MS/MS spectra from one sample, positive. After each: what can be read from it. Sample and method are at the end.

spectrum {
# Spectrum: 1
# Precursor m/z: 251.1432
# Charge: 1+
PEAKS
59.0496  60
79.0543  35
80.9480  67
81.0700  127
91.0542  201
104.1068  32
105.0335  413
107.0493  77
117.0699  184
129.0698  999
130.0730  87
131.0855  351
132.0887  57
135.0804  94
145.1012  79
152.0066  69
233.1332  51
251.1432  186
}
Composition C18H19O+; not identified further. RT = 4.9 min.
Assigned peaks: 59.0496 C3H7O+ | 81.0700 C6H9+ | 91.0542 C7H7+ | 105.0335 C7H5O+ | 107.0493 C7H7O+ | 117.0699 C9H9+ | 129.0698 C10H9+ | 131.0855 C10H11+ | 135.0804 C9H11O+ | 145.1012 C11H13+ | 233.1332 C18H17+ loss of H2O | 251.1432 C18H19O+ (precursor)

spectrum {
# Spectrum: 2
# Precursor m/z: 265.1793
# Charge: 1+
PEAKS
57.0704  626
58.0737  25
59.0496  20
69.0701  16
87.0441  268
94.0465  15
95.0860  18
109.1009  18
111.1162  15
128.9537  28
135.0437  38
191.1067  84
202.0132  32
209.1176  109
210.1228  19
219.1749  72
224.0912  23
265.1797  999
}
Composition C16H25O3+; not identified further. RT = 4.9 min.
Assigned peaks: 57.0704 C4H9+ | 87.0441 C4H7O2+ | 135.0437 C8H7O2+ | 191.1067 C12H15O2+ loss of C4H10O | 209.1176 C12H17O3+ loss of C4H8 | 219.1749 C15H23O+ loss of CH2O2 | 265.1797 C16H25O3+ (precursor)

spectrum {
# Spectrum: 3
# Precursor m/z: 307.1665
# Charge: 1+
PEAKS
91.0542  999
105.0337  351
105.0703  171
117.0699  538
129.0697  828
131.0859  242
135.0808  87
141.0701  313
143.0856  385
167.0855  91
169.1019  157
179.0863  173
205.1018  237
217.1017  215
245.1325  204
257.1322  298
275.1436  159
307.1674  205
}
Composition C19H24NaO2+; not identified further. Another ion of the same compound would help confirm this. RT = 5.1 min.
Assigned peaks: 91.0542 C7H7+ | 105.0337 C7H5O+ | 105.0703 C8H9+ | 117.0699 C9H9+ | 129.0697 C10H9+ | 131.0859 C10H11+ | 135.0808 C9H11O+ | 141.0701 C11H9+ | 143.0856 C11H11+ | 167.0855 C13H11+ | 169.1019 C13H13+ | 179.0863 C14H11+ | 205.1018 C16H13+ | 307.1674 C19H24NaO2+ (precursor)

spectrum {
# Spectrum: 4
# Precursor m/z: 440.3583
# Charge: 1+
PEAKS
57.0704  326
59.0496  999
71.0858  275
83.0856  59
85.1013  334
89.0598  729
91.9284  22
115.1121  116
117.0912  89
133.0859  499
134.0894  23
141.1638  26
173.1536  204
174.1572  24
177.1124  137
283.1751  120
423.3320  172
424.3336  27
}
Likely formula C22H46O7 ([M+NH4]+, ion C22H50NO7+). Likely class: Organooxygen compounds. RT = 5.1 min.
Assigned peaks: 57.0704 C4H9+ | 59.0496 C3H7O+ | 71.0858 C5H11+ | 83.0856 C6H11+ | 85.1013 C6H13+ | 89.0598 C4H9O2+ | 115.1121 C7H15O+ | 117.0912 C6H13O2+ | 133.0859 C6H13O3+ | 173.1536 C10H21O2+ | 177.1124 C8H17O4+ | 283.1751 C12H27O7+ | 423.3320 C22H47O7+ loss of NH3
Candidates for C22H46O7 [M+NH4]+, with the chance of each: CCCCCCCCCCOCCOCCOCCOCCOCCOCCO, p=0.44 | CC(C)CCCCCCCOCCOCCOCCOCCOCCOCCO, p=0.07 | something else, p=0.49

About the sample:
Species: Mus musculus
Mass spectrometer: Q Exactive
Preparation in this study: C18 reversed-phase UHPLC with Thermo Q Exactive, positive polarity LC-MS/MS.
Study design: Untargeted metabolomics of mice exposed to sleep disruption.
Sample metadata: run type: standard; strain: C57BL/6N; material: standard mix; method: C18 reversed-phase UHPLC, positive mode, Q Exactive
Dataset: ONR MouseStudy
Tags: Sleep disruption
